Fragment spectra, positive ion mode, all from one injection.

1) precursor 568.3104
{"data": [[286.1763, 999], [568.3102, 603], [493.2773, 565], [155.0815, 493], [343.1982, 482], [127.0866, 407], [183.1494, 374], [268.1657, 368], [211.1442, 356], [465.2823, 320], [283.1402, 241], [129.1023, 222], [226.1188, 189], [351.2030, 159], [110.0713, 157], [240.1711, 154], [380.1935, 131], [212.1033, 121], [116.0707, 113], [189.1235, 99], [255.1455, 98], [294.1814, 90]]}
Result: Likely formula C25H41N7O8 ([M+H]+, ion C25H42N7O8+). Class: Polypeptides. Elutes at 1.9 min.
Fragment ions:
  110.0713 = C5H8N3+
  116.0707 = C5H10NO2+
  127.0866 = C6H11N2O+
  129.1023 = C6H13N2O+
  155.0815 = C7H11N2O2+
  183.1494 = C10H19N2O+
  189.1235 = C8H17N2O3+
  211.1442 = C11H19N2O2+
  212.1033 = C9H14N3O3+
  226.1188 = C10H16N3O3+
  240.1711 = C12H22N3O2+
  255.1455 = C11H19N4O3+
  268.1657 = C13H22N3O3+
  283.1402 = C12H19N4O4+
  286.1763 = C13H24N3O4+
  294.1814 = C15H24N3O3+
  343.1982 = C15H27N4O5+
  380.1935 = C17H26N5O5+
  465.2823 = C22H37N6O5+
  493.2773 = C23H37N6O6+ (C2H5NO2 lost)
  568.3102 = C25H42N7O8+ (precursor)

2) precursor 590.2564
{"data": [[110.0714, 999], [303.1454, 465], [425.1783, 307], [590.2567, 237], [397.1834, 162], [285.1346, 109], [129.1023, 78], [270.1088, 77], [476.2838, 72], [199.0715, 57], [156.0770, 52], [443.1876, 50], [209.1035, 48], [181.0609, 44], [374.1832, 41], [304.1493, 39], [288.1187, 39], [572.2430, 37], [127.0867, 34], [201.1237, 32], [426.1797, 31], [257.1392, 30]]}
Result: Likely formula C26H35N7O9 ([M+H]+, ion C26H36N7O9+). Class: Polypeptides. Elutes at 2.1 min.
Fragment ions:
  110.0714 = C5H8N3+
  129.1023 = C6H13N2O+
  156.0770 = C6H10N3O2+
  181.0609 = C8H9N2O3+
  199.0715 = C8H11N2O4+
  209.1035 = C9H13N4O2+
  270.1088 = C11H16N3O5+
  303.1454 = C15H19N4O3+
  374.1832 = C18H24N5O4+
  397.1834 = C16H25N6O6+
  425.1783 = C17H25N6O7+
  443.1876 = C17H27N6O8+
  590.2567 = C26H36N7O9+ (precursor)
Ranked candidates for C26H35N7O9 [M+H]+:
  CC(NC(=O)C(CO)NC(=O)C(N)CCC(=O)O)C(=O)NC(Cc1cnc[nH]1)C(=O)NC(Cc1ccccc1)C(=O)O (in silico) (21%)
  not listed (79%)

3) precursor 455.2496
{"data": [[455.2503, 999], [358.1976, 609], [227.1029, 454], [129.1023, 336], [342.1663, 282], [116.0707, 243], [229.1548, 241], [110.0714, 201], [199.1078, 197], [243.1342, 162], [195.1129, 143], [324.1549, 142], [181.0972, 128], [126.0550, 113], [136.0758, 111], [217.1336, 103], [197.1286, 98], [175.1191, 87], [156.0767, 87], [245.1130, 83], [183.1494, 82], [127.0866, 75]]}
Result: Likely formula C21H34N4O7 ([M+H]+, ion C21H35N4O7+). Elutes at 2.2 min.
Fragment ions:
  110.0714 = C5H8N3+
  116.0707 = C5H10NO2+
  126.0550 = C6H8NO2+
  127.0866 = C6H11N2O+
  129.1023 = C6H13N2O+
  136.0758 = C8H10NO+
  156.0767 = C6H10N3O2+
  175.1191 = C6H15N4O2+
  181.0972 = C9H13N2O2+
  183.1494 = C10H19N2O+
  195.1129 = C10H15N2O2+
  197.1286 = C10H17N2O2+
  199.1078 = C9H15N2O3+
  217.1336 = C13H17N2O+
  227.1029 = C10H15N2O4+
  229.1548 = C11H21N2O3+
  243.1342 = C11H19N2O4+
  245.1130 = C10H17N2O5+
  324.1549 = C15H22N3O5+
  342.1663 = C15H24N3O6+
  358.1976 = C16H28N3O6+ (C5H7NO lost)
  455.2503 = C21H35N4O7+ (precursor)

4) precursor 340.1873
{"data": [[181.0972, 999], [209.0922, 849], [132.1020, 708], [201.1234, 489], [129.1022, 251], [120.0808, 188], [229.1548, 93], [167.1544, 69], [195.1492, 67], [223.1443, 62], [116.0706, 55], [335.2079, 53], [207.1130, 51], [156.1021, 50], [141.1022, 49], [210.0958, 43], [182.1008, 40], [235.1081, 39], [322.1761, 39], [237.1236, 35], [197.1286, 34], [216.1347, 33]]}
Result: Composition C16H26N3O5+; not identified further. May be an in-source fragment. Elutes at 2.3 min.
Fragment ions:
  116.0706 = C5H10NO2+
  120.0808 = C8H10N+
  129.1022 = C6H13N2O+
  132.1020 = C6H14NO2+
  141.1022 = C7H13N2O+
  156.1021 = C8H14NO2+
  167.1544 = C10H19N2+
  181.0972 = C9H13N2O2+
  195.1492 = C11H19N2O+
  201.1234 = C9H17N2O3+
  207.1130 = C11H15N2O2+
  209.0922 = C10H13N2O3+
  223.1443 = C12H19N2O2+
  229.1548 = C11H21N2O3+

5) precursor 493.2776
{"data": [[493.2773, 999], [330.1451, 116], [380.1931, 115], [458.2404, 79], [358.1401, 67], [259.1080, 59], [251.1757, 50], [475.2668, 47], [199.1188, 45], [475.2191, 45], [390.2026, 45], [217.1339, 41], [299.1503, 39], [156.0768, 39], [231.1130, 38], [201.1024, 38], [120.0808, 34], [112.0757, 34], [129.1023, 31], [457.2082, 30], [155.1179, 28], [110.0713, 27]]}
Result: Likely formula C23H36N6O6 ([M+H]+, ion C23H37N6O6+). Elutes at 2.3 min.
Fragment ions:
  110.0713 = C5H8N3+
  112.0757 = C6H10NO+
  120.0808 = C8H10N+
  129.1023 = C6H13N2O+
  155.1179 = C8H15N2O+
  156.0768 = C6H10N3O2+
  199.1188 = C8H15N4O2+
  201.1024 = C12H13N2O+
  217.1339 = C13H17N2O+
  231.1130 = C13H15N2O2+
  251.1757 = C14H23N2O2+
  259.1080 = C14H15N2O3+
  330.1451 = C17H20N3O4+
  380.1931 = C17H26N5O5+
  390.2026 = C20H28N3O5+
  458.2404 = C23H32N5O5+ (H2O + NH3 lost)
  475.2668 = C23H35N6O5+ (H2O lost)
  493.2773 = C23H37N6O6+ (precursor)

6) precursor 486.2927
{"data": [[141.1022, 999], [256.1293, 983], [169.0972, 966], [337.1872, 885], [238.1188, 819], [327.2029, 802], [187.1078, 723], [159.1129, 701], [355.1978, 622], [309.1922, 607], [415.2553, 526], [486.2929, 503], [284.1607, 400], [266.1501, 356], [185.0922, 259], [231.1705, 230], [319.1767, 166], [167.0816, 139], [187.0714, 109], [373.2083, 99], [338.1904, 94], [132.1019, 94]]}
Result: Likely formula C22H39N5O7 ([M+H]+, ion C22H40N5O7+). Class: Polypeptides. Elutes at 2.4 min.
Fragment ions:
  132.1019 = C6H14NO2+
  141.1022 = C7H13N2O+
  159.1129 = C7H15N2O2+
  167.0816 = C8H11N2O2+
  169.0972 = C8H13N2O2+
  185.0922 = C8H13N2O3+
  187.0714 = C7H11N2O4+
  187.1078 = C8H15N2O3+
  231.1705 = C11H23N2O3+
  238.1188 = C11H16N3O3+
  256.1293 = C11H18N3O4+
  266.1501 = C13H20N3O3+
  284.1607 = C13H22N3O4+
  319.1767 = C15H27O7+
  327.2029 = C15H27N4O4+
  337.1872 = C16H25N4O4+
  355.1978 = C16H27N4O5+
  373.2083 = C16H29N4O6+
  415.2553 = C19H35N4O6+ (C3H5NO lost)
  486.2929 = C22H40N5O7+ (precursor)

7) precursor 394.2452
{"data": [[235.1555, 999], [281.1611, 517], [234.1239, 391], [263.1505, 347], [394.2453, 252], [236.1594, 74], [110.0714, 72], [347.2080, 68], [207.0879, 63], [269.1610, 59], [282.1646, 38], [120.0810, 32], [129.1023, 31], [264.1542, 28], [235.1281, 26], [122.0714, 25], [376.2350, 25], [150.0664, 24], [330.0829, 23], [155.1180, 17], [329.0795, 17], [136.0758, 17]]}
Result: Best formula C19H31N5O4 as [M+H]+; not identified further. Elutes at 2.5 min.
Fragment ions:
  110.0714 = C5H8N3+
  207.0879 = C9H11N4O2+
  234.1239 = C12H16N3O2+
  235.1555 = C12H19N4O+
  263.1505 = C13H19N4O2+
  269.1610 = C12H21N4O3+
  281.1611 = C13H21N4O3+
  347.2080 = C18H27N4O3+ (CH5NO lost)
  394.2453 = C19H32N5O4+ (precursor)

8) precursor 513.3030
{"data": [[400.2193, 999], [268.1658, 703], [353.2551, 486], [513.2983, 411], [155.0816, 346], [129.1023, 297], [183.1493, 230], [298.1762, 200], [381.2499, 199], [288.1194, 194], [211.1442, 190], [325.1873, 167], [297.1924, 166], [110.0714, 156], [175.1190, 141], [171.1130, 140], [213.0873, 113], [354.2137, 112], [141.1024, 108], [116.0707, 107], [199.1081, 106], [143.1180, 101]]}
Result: Likely formula C23H40N6O7 ([M+H]+, ion C23H41N6O7+). Class: Polypeptides. Elutes at 2.5 min.
Fragment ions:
  110.0714 = C5H8N3+
  116.0707 = C5H10NO2+
  129.1023 = C6H13N2O+
  141.1024 = C7H13N2O+
  143.1180 = C7H15N2O+
  155.0816 = C7H11N2O2+
  171.1130 = C8H15N2O2+
  175.1190 = C6H15N4O2+
  183.1493 = C10H19N2O+
  199.1081 = C9H15N2O3+
  211.1442 = C11H19N2O2+
  213.0873 = C9H13N2O4+
  268.1658 = C13H22N3O3+
  288.1194 = C11H18N3O6+
  297.1924 = C14H25N4O3+
  298.1762 = C14H24N3O4+
  325.1873 = C15H25N4O4+
  354.2137 = C16H28N5O4+
  381.2499 = C19H33N4O4+
  400.2193 = C17H30N5O6+
  513.2983 = C23H41N6O7+ (precursor)

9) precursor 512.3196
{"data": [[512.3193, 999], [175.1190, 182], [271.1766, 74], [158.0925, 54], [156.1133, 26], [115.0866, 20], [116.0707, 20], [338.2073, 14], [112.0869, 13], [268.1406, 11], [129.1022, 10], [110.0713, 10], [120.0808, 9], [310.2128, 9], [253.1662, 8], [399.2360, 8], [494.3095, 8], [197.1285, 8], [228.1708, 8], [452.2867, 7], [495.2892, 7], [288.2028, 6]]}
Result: Likely formula C23H41N7O6 ([M+H]+, ion C23H42N7O6+). Class: Polypeptides. Elutes at 2.6 min.
Fragment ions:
  110.0713 = C5H8N3+
  112.0869 = C5H10N3+
  115.0866 = C5H11N2O+
  116.0707 = C5H10NO2+
  120.0808 = C8H10N+
  129.1022 = C6H13N2O+
  156.1133 = C7H14N3O+
  158.0925 = C6H12N3O2+
  175.1190 = C6H15N4O2+
  197.1285 = C10H17N2O2+
  228.1708 = C11H22N3O2+
  253.1662 = C12H21N4O2+
  268.1406 = C11H18N5O3+
  271.1766 = C12H23N4O3+
  310.2128 = C16H28N3O3+
  338.2073 = C17H28N3O4+
  399.2360 = C17H31N6O5+
  494.3095 = C23H40N7O5+ (H2O lost)
  512.3193 = C23H42N7O6+ (precursor)

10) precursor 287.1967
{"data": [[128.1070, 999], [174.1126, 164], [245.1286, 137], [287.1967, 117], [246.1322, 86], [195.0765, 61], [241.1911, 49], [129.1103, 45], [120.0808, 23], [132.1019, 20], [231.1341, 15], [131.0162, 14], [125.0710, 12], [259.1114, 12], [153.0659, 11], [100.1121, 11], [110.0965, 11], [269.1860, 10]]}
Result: Likely formula C14H26N2O4 ([M+H]+, ion C14H27N2O4+). Class: Carboxylic acids and derivatives. Elutes at 2.6 min.
Fragment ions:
  128.1070 = C7H14NO+
  174.1126 = C8H16NO3+
  241.1911 = C13H25N2O2+ (CH2O2 lost)
  287.1967 = C14H27N2O4+ (precursor)

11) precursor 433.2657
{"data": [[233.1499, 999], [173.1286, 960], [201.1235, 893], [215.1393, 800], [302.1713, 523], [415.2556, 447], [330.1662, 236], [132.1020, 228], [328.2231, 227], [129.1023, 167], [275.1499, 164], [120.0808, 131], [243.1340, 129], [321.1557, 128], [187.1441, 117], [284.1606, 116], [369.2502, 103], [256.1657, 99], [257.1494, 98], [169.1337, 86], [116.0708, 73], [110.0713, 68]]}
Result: Likely formula C19H36N4O7 ([M+H]+, ion C19H37N4O7+). Elutes at 2.7 min.
Fragment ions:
  110.0713 = C5H8N3+
  116.0708 = C5H10NO2+
  120.0808 = C8H10N+
  129.1023 = C6H13N2O+
  132.1020 = C6H14NO2+
  169.1337 = C9H17N2O+
  173.1286 = C8H17N2O2+
  187.1441 = C9H19N2O2+
  201.1235 = C9H17N2O3+
  215.1393 = C10H19N2O3+
  233.1499 = C10H21N2O4+
  243.1340 = C11H19N2O4+
  256.1657 = C12H22N3O3+
  257.1494 = C12H21N2O4+
  275.1499 = C13H23O6+
  284.1606 = C13H22N3O4+
  302.1713 = C13H24N3O5+
  328.2231 = C16H30N3O4+
  330.1662 = C14H24N3O6+
  369.2502 = C18H33N4O4+ (CH2O2 + H2O lost)
  415.2556 = C19H35N4O6+ (H2O lost)

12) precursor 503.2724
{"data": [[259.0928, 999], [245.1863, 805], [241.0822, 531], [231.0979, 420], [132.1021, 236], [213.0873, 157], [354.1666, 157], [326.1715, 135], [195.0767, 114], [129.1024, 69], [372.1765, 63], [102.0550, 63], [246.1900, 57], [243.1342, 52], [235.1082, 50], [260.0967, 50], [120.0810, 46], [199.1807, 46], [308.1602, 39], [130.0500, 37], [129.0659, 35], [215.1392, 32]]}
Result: Likely formula C22H38N4O9 ([M+H]+, ion C22H39N4O9+). Elutes at 2.8 min.
Fragment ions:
  102.0550 = C4H8NO2+
  120.0810 = C8H10N+
  129.1024 = C6H13N2O+
  132.1021 = C6H14NO2+
  195.0767 = C9H11N2O3+
  199.1807 = C11H23N2O+
  213.0873 = C9H13N2O4+
  231.0979 = C9H15N2O5+
  235.1082 = C12H15N2O3+
  241.0822 = C10H13N2O5+
  243.1342 = C11H19N2O4+
  245.1863 = C12H25N2O3+
  259.0928 = C10H15N2O6+
  326.1715 = C15H24N3O5+
  354.1666 = C16H24N3O6+
  372.1765 = C16H26N3O7+

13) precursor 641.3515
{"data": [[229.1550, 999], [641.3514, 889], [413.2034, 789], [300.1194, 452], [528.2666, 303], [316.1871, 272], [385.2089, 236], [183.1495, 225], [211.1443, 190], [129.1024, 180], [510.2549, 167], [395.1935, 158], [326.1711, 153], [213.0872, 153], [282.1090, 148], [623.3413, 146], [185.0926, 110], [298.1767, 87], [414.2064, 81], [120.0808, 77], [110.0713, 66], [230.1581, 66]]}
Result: Likely formula C29H48N6O10 ([M+H]+, ion C29H49N6O10+). Elutes at 2.8 min.
Fragment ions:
  110.0713 = C5H8N3+
  120.0808 = C8H10N+
  129.1024 = C6H13N2O+
  183.1495 = C10H19N2O+
  185.0926 = C8H13N2O3+
  211.1443 = C11H19N2O2+
  213.0872 = C9H13N2O4+
  229.1550 = C11H21N2O3+
  282.1090 = C12H16N3O5+
  298.1767 = C14H24N3O4+
  300.1194 = C12H18N3O6+
  316.1871 = C14H26N3O5+
  326.1711 = C15H24N3O5+
  385.2089 = C17H29N4O6+
  395.1935 = C18H27N4O6+
  413.2034 = C18H29N4O7+
  510.2549 = C23H36N5O8+
  528.2666 = C23H38N5O9+
  623.3413 = C29H47N6O9+ (H2O lost)
  641.3514 = C29H49N6O10+ (precursor)

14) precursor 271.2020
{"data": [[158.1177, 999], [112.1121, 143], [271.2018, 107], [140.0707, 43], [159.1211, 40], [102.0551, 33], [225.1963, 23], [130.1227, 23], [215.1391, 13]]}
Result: Likely formula C14H26N2O3 ([M+H]+, ion C14H27N2O3+). Class: Carboxylic acids and derivatives. Elutes at 3.0 min.
Fragment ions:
  112.1121 = C7H14N+
  140.0707 = C7H10NO2+
  158.1177 = C8H16NO2+
  271.2018 = C14H27N2O3+ (precursor)
Ranked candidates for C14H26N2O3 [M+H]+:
  CC(C)CC(NC(C)C(=O)NC1CCCC1)C(=O)O (45%)
  CC(C)CC(NC(C)C(=O)N1CCCCC1)C(=O)O (19%)
  not listed (36%)

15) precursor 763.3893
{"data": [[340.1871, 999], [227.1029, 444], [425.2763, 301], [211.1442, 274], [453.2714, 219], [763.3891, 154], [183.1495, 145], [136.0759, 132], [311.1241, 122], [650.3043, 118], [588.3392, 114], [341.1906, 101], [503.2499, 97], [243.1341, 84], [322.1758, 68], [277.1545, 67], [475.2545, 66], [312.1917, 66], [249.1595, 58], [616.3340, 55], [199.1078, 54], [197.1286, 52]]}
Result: Likely formula C36H54N6O12 ([M+H]+, ion C36H55N6O12+). Class: Polypeptides. Elutes at 3.0 min.
Fragment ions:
  136.0759 = C8H10NO+
  183.1495 = C10H19N2O+
  197.1286 = C10H17N2O2+
  199.1078 = C9H15N2O3+
  211.1442 = C11H19N2O2+
  227.1029 = C10H15N2O4+
  243.1341 = C11H19N2O4+
  249.1595 = C14H21N2O2+
  277.1545 = C15H21N2O3+
  311.1241 = C14H19N2O6+
  312.1917 = C15H26N3O4+
  322.1758 = C16H24N3O4+
  340.1871 = C16H26N3O5+
  650.3043 = C30H44N5O11+
  763.3891 = C36H55N6O12+ (precursor)

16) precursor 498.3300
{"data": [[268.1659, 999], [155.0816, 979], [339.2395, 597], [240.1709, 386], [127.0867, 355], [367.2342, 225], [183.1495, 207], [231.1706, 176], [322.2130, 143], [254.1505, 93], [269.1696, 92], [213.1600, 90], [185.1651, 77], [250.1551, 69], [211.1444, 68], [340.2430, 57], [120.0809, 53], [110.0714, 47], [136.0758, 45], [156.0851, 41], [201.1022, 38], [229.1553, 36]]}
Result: Likely formula C24H43N5O6 ([M+H]+, ion C24H44N5O6+). Class: Polypeptides. Elutes at 3.2 min.
Fragment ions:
  110.0714 = C5H8N3+
  120.0809 = C8H10N+
  127.0867 = C6H11N2O+
  136.0758 = C8H10NO+
  155.0816 = C7H11N2O2+
  183.1495 = C10H19N2O+
  185.1651 = C10H21N2O+
  211.1444 = C11H19N2O2+
  213.1600 = C11H21N2O2+
  231.1706 = C11H23N2O3+
  240.1709 = C12H22N3O2+
  250.1551 = C13H20N3O2+
  254.1505 = C12H20N3O3+
  268.1659 = C13H22N3O3+
  322.2130 = C17H28N3O3+
  339.2395 = C17H31N4O3+
  367.2342 = C18H31N4O4+

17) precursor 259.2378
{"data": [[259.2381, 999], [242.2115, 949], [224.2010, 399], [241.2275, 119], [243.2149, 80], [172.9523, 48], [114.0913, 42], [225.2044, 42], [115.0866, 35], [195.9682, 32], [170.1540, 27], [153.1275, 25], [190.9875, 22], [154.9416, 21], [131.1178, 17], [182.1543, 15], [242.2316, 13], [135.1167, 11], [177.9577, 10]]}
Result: Likely formula C14H30N2O2 ([M+H]+, ion C14H31N2O2+). Class: Fatty Acyls. Elutes at 3.7 min.
Fragment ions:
  114.0913 = C6H12NO+
  224.2010 = C14H26NO+ (H2O + NH3 lost)
  241.2275 = C14H29N2O+ (H2O lost)
  242.2115 = C14H28NO2+ (NH3 lost)
  259.2381 = C14H31N2O2+ (precursor)
Ranked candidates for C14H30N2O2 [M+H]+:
  3-hydroxydecanoyl putrescine, CCCCCCCC(O)CC(=O)NCCCCN (in silico) (12%)
  not listed (88%)

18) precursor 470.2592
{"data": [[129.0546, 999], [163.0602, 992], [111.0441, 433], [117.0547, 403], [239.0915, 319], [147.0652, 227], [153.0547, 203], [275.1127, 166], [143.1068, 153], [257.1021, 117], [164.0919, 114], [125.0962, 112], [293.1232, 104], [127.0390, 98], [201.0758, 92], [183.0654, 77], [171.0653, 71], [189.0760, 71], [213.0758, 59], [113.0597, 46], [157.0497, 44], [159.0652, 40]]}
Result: Likely formula C20H36O11 ([M+NH4]+, ion C20H40NO11+). Elutes at 3.7 min.
Fragment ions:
  111.0441 = C6H7O2+
  113.0597 = C6H9O2+
  117.0547 = C5H9O3+
  125.0962 = C8H13O+
  127.0390 = C6H7O3+
  129.0546 = C6H9O3+
  143.1068 = C8H15O2+
  147.0652 = C6H11O4+
  153.0547 = C8H9O3+
  157.0497 = C7H9O4+
  163.0602 = C6H11O5+
  164.0919 = C6H14NO4+
  171.0653 = C8H11O4+
  183.0654 = C9H11O4+
  189.0760 = C8H13O5+
  201.0758 = C9H13O5+
  213.0758 = C10H13O5+
  239.0915 = C12H15O5+
  257.1021 = C12H17O6+
  293.1232 = C12H21O8+

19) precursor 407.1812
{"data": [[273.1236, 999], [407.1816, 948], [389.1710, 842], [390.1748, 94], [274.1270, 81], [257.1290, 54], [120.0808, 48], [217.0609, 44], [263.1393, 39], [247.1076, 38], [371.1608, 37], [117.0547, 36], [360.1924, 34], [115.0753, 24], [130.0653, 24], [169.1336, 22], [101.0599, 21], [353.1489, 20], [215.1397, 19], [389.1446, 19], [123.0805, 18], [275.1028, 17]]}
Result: Likely formula C20H26N2O7 ([M+H]+, ion C20H27N2O7+). Elutes at 3.8 min.
Fragment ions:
  120.0808 = C8H10N+
  217.0609 = C11H9N2O3+
  257.1290 = C15H17N2O2+
  273.1236 = C15H17N2O3+
  389.1710 = C20H25N2O6+ (H2O lost)
  407.1816 = C20H27N2O7+ (precursor)

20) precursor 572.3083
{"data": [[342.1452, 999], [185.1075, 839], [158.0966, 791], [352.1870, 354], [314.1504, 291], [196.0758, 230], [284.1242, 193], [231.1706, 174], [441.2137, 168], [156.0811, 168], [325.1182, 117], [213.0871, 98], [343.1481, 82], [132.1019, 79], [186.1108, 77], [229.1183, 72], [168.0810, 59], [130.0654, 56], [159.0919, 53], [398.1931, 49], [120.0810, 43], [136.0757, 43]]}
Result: Likely formula C29H41N5O7 ([M+H]+, ion C29H42N5O7+). Elutes at 3.9 min.
Fragment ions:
  120.0810 = C8H10N+
  130.0654 = C9H8N+
  132.1019 = C6H14NO2+
  136.0757 = C8H10NO+
  156.0811 = C11H10N+
  158.0966 = C11H12N+
  159.0919 = C10H11N2+
  168.0810 = C12H10N+
  185.1075 = C12H13N2+
  196.0758 = C13H10NO+
  213.0871 = C9H13N2O4+
  229.1183 = C10H17N2O4+
  231.1706 = C11H23N2O3+
  284.1242 = C12H18N3O5+
  314.1504 = C17H20N3O3+
  325.1182 = C18H17N2O4+
  342.1452 = C18H20N3O4+
  352.1870 = C17H26N3O5+
  398.1931 = C18H28N3O7+
  441.2137 = C23H29N4O5+

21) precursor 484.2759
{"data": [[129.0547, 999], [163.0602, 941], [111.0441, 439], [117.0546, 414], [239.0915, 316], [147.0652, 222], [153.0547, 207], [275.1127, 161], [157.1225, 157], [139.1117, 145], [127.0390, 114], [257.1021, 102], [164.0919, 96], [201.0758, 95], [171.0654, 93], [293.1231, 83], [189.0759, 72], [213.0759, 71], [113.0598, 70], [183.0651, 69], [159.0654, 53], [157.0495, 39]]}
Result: Likely formula C21H38O11 ([M+NH4]+, ion C21H42NO11+). Elutes at 4.2 min.
Fragment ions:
  111.0441 = C6H7O2+
  113.0598 = C6H9O2+
  117.0546 = C5H9O3+
  127.0390 = C6H7O3+
  129.0547 = C6H9O3+
  139.1117 = C9H15O+
  147.0652 = C6H11O4+
  153.0547 = C8H9O3+
  157.1225 = C9H17O2+
  159.0654 = C7H11O4+
  163.0602 = C6H11O5+
  164.0919 = C6H14NO4+
  171.0654 = C8H11O4+
  183.0651 = C9H11O4+
  189.0759 = C8H13O5+
  201.0758 = C9H13O5+
  213.0759 = C10H13O5+
  239.0915 = C12H15O5+
  257.1021 = C12H17O6+
  293.1231 = C12H21O8+

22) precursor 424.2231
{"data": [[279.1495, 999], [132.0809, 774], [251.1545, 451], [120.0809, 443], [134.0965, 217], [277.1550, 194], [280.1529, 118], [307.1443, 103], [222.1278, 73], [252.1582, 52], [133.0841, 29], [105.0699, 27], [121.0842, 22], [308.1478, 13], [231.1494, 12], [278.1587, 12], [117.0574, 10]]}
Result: Likely formula C24H29N3O4 ([M+H]+, ion C24H30N3O4+). Elutes at 4.3 min.
Fragment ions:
  120.0809 = C8H10N+
  132.0809 = C9H10N+
  134.0965 = C9H12N+
  222.1278 = C16H16N+
  251.1545 = C17H19N2+
  277.1550 = C15H21N2O3+
  279.1495 = C18H19N2O+
  307.1443 = C19H19N2O2+

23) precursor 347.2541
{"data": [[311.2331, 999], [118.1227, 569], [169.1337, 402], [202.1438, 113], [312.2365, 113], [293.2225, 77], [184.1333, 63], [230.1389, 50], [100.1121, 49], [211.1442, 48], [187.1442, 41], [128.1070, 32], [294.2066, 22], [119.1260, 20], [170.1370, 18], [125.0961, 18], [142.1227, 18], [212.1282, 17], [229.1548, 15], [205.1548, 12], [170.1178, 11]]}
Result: Likely formula C17H34N2O5 ([M+H]+, ion C17H35N2O5+). Class: Carboxylic acids and derivatives. Elutes at 4.3 min.
Fragment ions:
  100.1121 = C6H14N+
  118.1227 = C6H16NO+
  169.1337 = C9H17N2O+
  184.1333 = C10H18NO2+
  187.1442 = C9H19N2O2+
  202.1438 = C10H20NO3+
  230.1389 = C11H20NO4+
  293.2225 = C17H29N2O2+ (3 H2O lost)
  311.2331 = C17H31N2O3+ (2 H2O lost)

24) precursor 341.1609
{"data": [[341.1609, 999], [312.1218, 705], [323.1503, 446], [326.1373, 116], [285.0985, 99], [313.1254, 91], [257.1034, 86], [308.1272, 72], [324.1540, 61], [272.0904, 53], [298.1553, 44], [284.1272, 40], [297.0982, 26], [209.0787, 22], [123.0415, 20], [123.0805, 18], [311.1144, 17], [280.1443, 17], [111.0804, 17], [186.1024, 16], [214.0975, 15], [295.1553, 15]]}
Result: Likely formula C18H20N4O3 ([M+H]+, ion C18H21N4O3+). Elutes at 4.6 min.
Fragment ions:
  257.1034 = C13H13N4O2+ (C5H8O lost)
  285.0985 = C14H13N4O3+ (C4H8 lost)
  298.1553 = C17H20N3O2+ (HNCO lost)
  308.1272 = C17H16N4O2+•
  312.1218 = C16H16N4O3+•
  323.1503 = C18H19N4O2+ (H2O lost)
  326.1373 = C17H18N4O3+•
  341.1609 = C18H21N4O3+ (precursor)

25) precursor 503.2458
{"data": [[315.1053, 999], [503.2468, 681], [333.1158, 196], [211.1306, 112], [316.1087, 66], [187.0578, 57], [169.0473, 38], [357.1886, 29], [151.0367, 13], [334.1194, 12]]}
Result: Likely formula C22H40O11 ([M+Na]+, ion C22H40NaO11+). Class: Fatty Acyls. Elutes at 4.7 min.
Fragment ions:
  187.0578 = C6H12NaO5+
  211.1306 = C10H20NaO3+
  315.1053 = C12H20NaO8+
  333.1158 = C12H22NaO9+
  503.2468 = C22H40NaO11+ (precursor)
Ranked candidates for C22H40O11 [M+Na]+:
  CCCCCCCC(CC(=O)O)OC1OC(C)C(O)C(OC2OC(C)C(O)C(O)C2O)C1O (13%)
  CCCCCCCC(CC(=O)O)OC1OC(C)C(O)C(O)C1OC1OC(C)C(O)C(O)C1O (12%)
  not listed (75%)

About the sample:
Organism: Variovorax sp. OV084
MS platform: Q Exactive
Medium: R2A
Strain: Variovorax sp. OV084
Material: culture supernatant
Extract: methanol-water (1:1)
Method: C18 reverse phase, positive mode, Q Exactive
Title: Populus trees 153 microbial isolates
